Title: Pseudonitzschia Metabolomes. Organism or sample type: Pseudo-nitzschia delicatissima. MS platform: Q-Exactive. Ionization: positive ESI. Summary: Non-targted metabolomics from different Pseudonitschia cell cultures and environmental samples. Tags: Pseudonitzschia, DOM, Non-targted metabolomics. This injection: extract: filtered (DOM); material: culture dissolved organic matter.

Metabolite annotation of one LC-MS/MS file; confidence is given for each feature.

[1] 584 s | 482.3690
79.054 <2.7%>
81.070 <11.9%> "C6H9+"
83.086 <4.4%> "C6H11+"
91.054 <2.6%>
93.070 <2.1%>
95.086 <4.2%> "C7H11+"
97.065 <8.9%> "C6H9O+"
99.080 <33.7%> "C6H11O+"
101.096 <12.6%> "C6H13O+"
109.101 <3.4%>
115.075 <35.1%> "C6H11O2+"
117.070 <2.4%>
117.091 <18.1%> "C6H13O2+"
119.086 <2.2%>
121.101 <3.4%>
131.085 <3.8%>
145.102 <2.6%>
157.123 <100.0%> "C9H17O2+"
159.138 <2.4%>
169.101 <2.1%>
175.133 <8.2%> "C9H19O3+"
175.148 <2.5%>
215.165 <8.0%> "C12H23O3+"
228.195 <2.8%>
394.839 <2.1%>
447.349 <9.7%>
465.340 <3.4%>
479.945 <3.2%>
Assignment: C24H52NO8+; most likely C24H48O8 as [M+NH4]+. No structure assigned.
Possible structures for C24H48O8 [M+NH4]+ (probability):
  C=CCOCC(C)OCC(C)OCC(C)OCC(C)OCC(C)OCC(C)OCC(C)O (in silico), p=0.16
  1,5,9,13,17,21,25,29-octaoxacyclodotriacontane, C1COCCCOCCCOCCCOCCCOCCCOCCCOCCCOC1, p=0.05
  CCC(C)(C)C(=O)OCCCOCCCOCCCOCCCOCCCOCCCO, p=0.05
  none of these, p=0.74

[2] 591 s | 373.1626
81.070 <5.5%> "C6H9+"
90.977 <14.5%>
91.055 <13.4%> "C7H7+"
95.086 <4.6%> "C7H11+"
105.070 <4.7%> "C8H9+"
107.086 <4.9%> "C8H11+"
109.101 <4.8%> "C8H13+"
115.039 <6.5%> "C5H7O3+"
117.070 <4.9%> "C9H9+"
119.086 <5.7%> "C9H11+"
121.101 <6.7%> "C9H13+"
123.080 <5.4%> "C8H11O+"
129.070 <23.4%> "C10H9+"
131.085 <4.1%> "C10H11+"
143.086 <4.7%> "C11H11+"
149.097 <4.2%> "C10H13O+"
149.132 <4.3%> "C11H17+"
171.117 <19.8%> "C13H15+"
189.127 <4.3%> "C13H17O+ (loss of C6H9NaO5)"
203.106 <4.6%>
205.085 <4.7%> "C10H14NaO3+ (loss of C9H12O3)"
225.146 <6.7%> "C11H22NaO3+ (loss of C8H4O3)"
313.140 <25.1%> "C17H22NaO4+ (loss of C2H4O2)"
313.177 <5.7%>
332.191 <5.2%>
341.173 <6.6%>
355.187 <4.8%>
373.161 <100.0%> "C19H26NaO6+ precursor"
Assignment: C19H26NaO6+; most likely C19H26O6 as [M+Na]+. No structure assigned.
Possible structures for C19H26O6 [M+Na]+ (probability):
  C#CC=CCC1OC(C(CC)OC(C)=O)CC2OC2CC1OC(C)=O (in silico), p=0.11
  none of these, p=0.89

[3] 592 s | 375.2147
95.086 <0.6%>
109.101 <0.5%>
121.101 <0.8%>
123.081 <1.1%> "C8H11O+"
135.080 <0.5%>
273.181 <4.4%>
313.213 <20.9%> "C19H30NaO2+ (loss of CH2O3)"
315.194 <1.2%> "C18H28NaO3+ (loss of C2H4O2)"
331.224 <23.2%> "C19H32NaO3+ (loss of CO2)"
357.204 <2.2%> "C20H30NaO4+ (loss of H2O)"
357.243 <0.6%>
375.214 <100.0%> "C20H32NaO5+ precursor"
Assignment: C20H32NaO5+; most likely C20H32O5 as [M+Na]+. No structure assigned.
Possible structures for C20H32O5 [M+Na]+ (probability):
  Neorustmicin D, CCC1OC(=O)C(C)C(O)C(=O)CC(C)=CC(C)C(O)C(C)=CC1C, p=0.16
  Narbonolide, CCC1OC(=O)C(C)C(=O)C(C)C(O)C(C)CC(C)C(=O)C=CC1C, p=0.08
  Neorustmicin C, CCC1OC(=O)C(C)C(O)C(C)=CC(=O)CC(C)C(O)C(C)=CC1C, p=0.07
  none of these, p=0.69

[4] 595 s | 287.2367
81.070 <9.8%> "C6H9+"
95.086 <5.6%> "C7H11+ (loss of C13H20O)"
107.086 <4.7%> "C8H11+ (loss of C12H20O)"
109.101 <5.0%> "C8H13+ (loss of C12H18O)"
119.086 <4.2%> "C9H11+ (loss of C11H20O)"
121.101 <7.8%> "C9H13+ (loss of C11H18O)"
133.101 <4.4%> "C10H13+ (loss of C10H18O)"
137.096 <3.5%> "C9H13O+ (loss of C11H18)"
147.117 <4.5%> "C11H15+ (loss of C9H16O)"
159.117 <4.4%> "C12H15+ (loss of C8H16O)"
161.133 <4.1%> "C12H17+ (loss of C8H14O)"
173.133 <4.4%> "C13H17+ (loss of C7H14O)"
175.148 <3.1%> "C13H19+ (loss of C7H12O)"
177.164 <3.9%> "C13H21+ (loss of C7H10O)"
187.149 <3.2%> "C14H19+ (loss of C6H12O)"
189.164 <2.9%> "C14H21+ (loss of C6H10O)"
203.180 <8.2%> "C15H23+ (loss of C5H8O)"
205.159 <9.1%> "C14H21O+ (loss of C6H10)"
213.164 <4.6%> "C16H21+ (loss of C4H10O)"
215.180 <3.9%> "C16H23+ (loss of C4H8O)"
229.195 <28.3%> "C17H25+ (loss of C3H6O)"
231.175 <14.5%> "C16H23O+ (loss of C4H8)"
243.211 <27.7%> "C18H27+ (loss of C2H4O)"
245.190 <13.5%> "C17H25O+ (loss of C3H6)"
245.226 <4.6%> "C18H29+ (loss of C2H2O)"
259.242 <4.7%> "C19H31+ (loss of CO)"
269.226 <31.8%> "C20H29+ (loss of H2O)"
287.237 <100.0%> "C20H31O+ precursor"
Assignment: The ion is C20H31O+.

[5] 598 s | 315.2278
84.044 <2.9%>
93.070 <2.7%>
95.086 <5.9%> "C7H11+"
109.101 <9.4%> "C8H13+"
119.086 <5.2%> "C9H11+ (loss of C7H20N2O4)"
121.101 <5.4%> "C9H13+ (loss of C7H18N2O4)"
136.112 <41.7%> "C9H14N+ (loss of C7H17NO4)"
137.096 <15.6%> "C9H13O+ (loss of C7H18N2O3)"
149.060 <6.2%> "C9H9O2+ (loss of C7H22N2O2)"
154.123 <2.2%>
155.107 <27.2%> "C9H15O2+ (loss of C7H16N2O2)"
164.107 <24.3%> "C10H14NO+ (loss of C6H17NO3)"
182.118 <100.0%> "C10H16NO2+ (loss of C6H15NO2)"
200.128 <52.6%> "C10H18NO3+ (loss of C6H13NO)"
211.169 <8.3%> "C13H23O2+ (loss of C3H8N2O2)"
238.181 <7.2%> "C14H24NO2+ (loss of C2H7NO2)"
256.191 <44.8%> "C14H26NO3+ (loss of C2H5NO)"
274.113 <4.3%>
298.202 <2.8%>
Assignment: The ion is C16H31N2O4+.

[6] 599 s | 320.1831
95.086 <0.6%> "C7H11+"
107.085 <1.0%> "C8H11+"
109.101 <0.9%> "C8H13+"
111.117 <4.1%> "C8H15+"
137.097 <0.6%> "C9H13O+ (loss of C7H14NNaO3)"
164.108 <0.8%> "C10H14NO+ (loss of C6H13NaO3)"
182.118 <2.0%> "C10H16NO2+ (loss of C6H11NaO2)"
192.138 <0.8%> "C12H18NO+ (loss of C4H9NaO3)"
204.101 <3.8%>
246.185 <0.9%> "C16H24NO+ (loss of H3NaO3)"
256.215 <0.8%>
260.162 <7.3%> "C14H23NNaO2+ (loss of C2H4O2)"
274.223 <1.3%>
302.245 <0.9%>
320.184 <100.0%> "C16H27NNaO4+ precursor"
Assignment: C16H27NNaO4+; most likely C16H27NO4 as [M+Na]+. No structure assigned. Likely class: Carboxylic acids and derivatives.
Possible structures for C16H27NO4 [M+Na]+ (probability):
  3-oxo-C12 homoserine lactone, CCCCCCCCCC(=O)CC(=O)NC1CCOC1=O, p=0.30
  CCCCCC(=O)OC1CC2CC(OC(C)=O)C(C1)N2C, p=0.04
  none of these, p=0.66

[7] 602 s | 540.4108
81.070 <14.7%> "C6H9+"
87.044 <3.4%>
97.065 <6.1%> "C6H9O+"
99.081 <31.7%> "C6H11O+"
101.096 <11.9%> "C6H13O+"
115.076 <30.2%> "C6H11O2+"
117.091 <14.0%> "C6H13O2+"
157.123 <100.0%> "C9H17O2+"
159.139 <2.5%>
175.133 <6.5%> "C9H19O3+"
215.165 <8.2%> "C12H23O3+"
233.175 <3.5%>
447.345 <6.2%>
448.348 <3.0%>
Assignment: C27H58NO9+; most likely C27H54O9 as [M+NH4]+. No structure assigned. Likely class: Organooxygen compounds.
Possible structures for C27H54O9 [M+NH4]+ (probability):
  C=CCOCC(C)OCC(C)OCC(C)OCC(C)OCC(C)OCC(C)OCC(C)OCC(C)O (in silico), p=0.20
  none of these, p=0.80

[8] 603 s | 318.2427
79.054 <4.6%> "C6H7+"
81.070 <26.0%> "C6H9+"
95.086 <3.4%>
105.070 <4.3%> "C8H9+"
119.086 <15.1%> "C9H11+ (loss of C11H21NO2)"
131.086 <6.4%> "C10H11+ (loss of C10H21NO2)"
144.093 <3.7%>
145.101 <10.8%> "C11H13+ (loss of C9H19NO2)"
159.117 <86.8%> "C12H15+ (loss of C8H17NO2)"
176.107 <18.8%> "C11H14NO+ (loss of C9H18O)"
186.128 <8.2%> "C13H16N+ (loss of C7H16O2)"
190.123 <9.6%> "C12H16NO+ (loss of C8H16O)"
192.138 <18.8%> "C12H18NO+ (loss of C8H14O)"
201.165 <3.6%>
204.138 <21.2%> "C13H18NO+ (loss of C7H14O)"
206.154 <3.4%>
213.164 <10.5%> "C16H21+ (loss of C4H11NO2)"
218.154 <10.4%> "C14H20NO+ (loss of C6H12O)"
219.162 <12.4%> "C14H21NO+•"
220.170 <14.0%> "C14H22NO+ (loss of C6H10O)"
230.154 <4.1%> "C15H20NO+ (loss of C5H12O)"
244.170 <11.4%> "C16H22NO+ (loss of C4H10O)"
258.185 <11.3%> "C17H24NO+ (loss of C3H8O)"
267.211 <3.4%>
268.205 <8.2%> "C19H26N+ (loss of CH6O2)"
283.229 <4.3%>
300.232 <100.0%> "C20H30NO+ (loss of H2O)"
318.243 <9.1%> "C20H32NO2+ precursor"
Assignment: C20H32NO2+; most likely C20H31NO2 as [M+H]+. No structure assigned.

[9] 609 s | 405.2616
79.054 <1.4%> "C6H7+"
81.070 <0.8%>
91.054 <1.5%> "C7H7+"
93.070 <1.0%>
105.070 <1.3%> "C8H9+"
107.086 <1.5%> "C8H11+"
109.101 <1.3%>
111.081 <0.9%>
111.117 <0.8%>
121.101 <1.0%>
123.080 <0.9%>
133.101 <0.9%>
137.097 <0.9%>
149.024 <1.6%> "C8H5O3+"
185.132 <0.8%>
187.113 <1.0%>
257.152 <0.8%>
317.245 <31.6%> "C19H34NaO2+ (loss of C3H4O3)"
317.282 <1.3%> "C20H38NaO+ (loss of C2O4)"
323.123 <2.8%>
337.178 <0.9%>
343.262 <8.1%> "C21H36NaO2+ (loss of CH2O3)"
347.258 <2.9%> "C22H35O3+ (loss of H3NaO2)"
359.160 <19.8%>
359.259 <1.2%>
373.239 <1.2%>
387.251 <20.3%> "C22H36NaO4+ (loss of H2O)"
405.262 <100.0%> "C22H38NaO5+ precursor"
Assignment: C22H38NaO5+; most likely C22H38O5 as [M+Na]+. No structure assigned.

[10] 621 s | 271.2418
81.070 <11.0%> "C6H9+ (loss of C14H22)"
83.086 <5.5%> "C6H11+ (loss of C14H20)"
95.086 <12.1%> "C7H11+ (loss of C13H20)"
105.070 <5.1%> "C8H9+ (loss of C12H22)"
107.086 <7.6%> "C8H11+ (loss of C12H20)"
109.101 <10.6%> "C8H13+ (loss of C12H18)"
113.096 <5.0%>
119.086 <10.1%> "C9H11+ (loss of C11H20)"
121.101 <7.8%> "C9H13+ (loss of C11H18)"
123.117 <6.5%> "C9H15+ (loss of C11H16)"
131.086 <8.3%> "C10H11+ (loss of C10H20)"
133.101 <7.1%> "C10H13+ (loss of C10H18)"
135.117 <5.1%> "C10H15+ (loss of C10H16)"
145.101 <19.4%> "C11H13+ (loss of C9H18)"
147.117 <10.9%> "C11H15+ (loss of C9H16)"
149.133 <5.9%> "C11H17+ (loss of C9H14)"
159.117 <23.1%> "C12H15+ (loss of C8H16)"
161.133 <8.8%> "C12H17+ (loss of C8H14)"
163.148 <5.7%> "C12H19+ (loss of C8H12)"
173.133 <22.8%> "C13H17+ (loss of C7H14)"
175.148 <8.9%> "C13H19+ (loss of C7H12)"
187.148 <12.0%> "C14H19+ (loss of C6H12)"
189.164 <14.0%> "C14H21+ (loss of C6H10)"
190.172 <9.9%> "C14H22+•"
201.164 <20.6%> "C15H21+ (loss of C5H10)"
215.180 <14.1%> "C16H23+ (loss of C4H8)"
229.195 <20.2%> "C17H25+ (loss of C3H6)"
271.242 <100.0%> "C20H31+ precursor"
Assignment: The ion is C20H31+.

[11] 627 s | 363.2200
77.006 <3.5%>
85.101 <28.2%> "C6H13+"
90.977 <23.8%>
95.086 <2.3%>
99.117 <3.1%>
105.001 <100.0%> "C3H5O2S+"
121.101 <2.2%>
123.011 <3.0%>
158.964 <14.7%>
169.195 <2.3%>
177.022 <23.5%> "C6H9O4S+ (loss of C12H26O)"
195.032 <2.9%>
197.081 <5.4%> "C10H13O4+ (loss of C8H22OS)"
207.136 <3.7%>
226.951 <3.6%>
241.217 <2.3%>
263.127 <2.7%>
305.208 <6.0%>
322.236 <2.9%>
Assignment: C18H35O5S+; most likely C18H34O5S as [M+H]+. No structure assigned.
Possible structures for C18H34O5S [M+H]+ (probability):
  CCCCCCCCCCCCOC(=O)CCS(=O)CCC(=O)O (in silico), p=0.12
  none of these, p=0.88

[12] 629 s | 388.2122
78.932 <7.3%>
95.050 <13.7%> "C6H7O+"
95.086 <15.2%> "C7H11+"
97.101 <7.5%> "C7H13+"
107.086 <9.4%> "C8H11+"
108.089 <8.6%>
133.087 <7.0%>
135.080 <8.6%> "C9H11O+"
135.116 <8.8%> "C10H15+"
153.091 <52.2%> "C9H13O2+"
163.076 <36.4%> "C10H11O2+"
181.086 <33.9%> "C10H13O3+"
199.097 <100.0%> "C10H15O4+ (loss of C12H15NO)"
206.880 <9.8%>
276.119 <13.6%>
342.207 <11.5%> "C21H28NO3+ (loss of CH2O2)"
347.218 <15.3%>
388.214 <28.1%> "C22H30NO5+ precursor"
Assignment: The ion is C22H30NO5+.
